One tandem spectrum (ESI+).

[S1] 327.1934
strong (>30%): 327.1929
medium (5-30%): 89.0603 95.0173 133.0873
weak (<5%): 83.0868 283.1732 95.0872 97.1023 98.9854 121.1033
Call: The ion is C19H28NaO3+. This ion alone may not settle the call. RT = 305 s.
Assigned peaks: 327.1929 C19H28NaO3+ (precursor) | 97.1023 C7H13+ | 83.0868 C6H11+

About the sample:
Source given for the study: environmental samples
Instrument: Q Exactive
Preparation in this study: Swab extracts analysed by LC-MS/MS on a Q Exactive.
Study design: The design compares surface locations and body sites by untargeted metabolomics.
This injection: material: car surface swab; area: passenger
Data set: MS Human habitat Group 3
Accession: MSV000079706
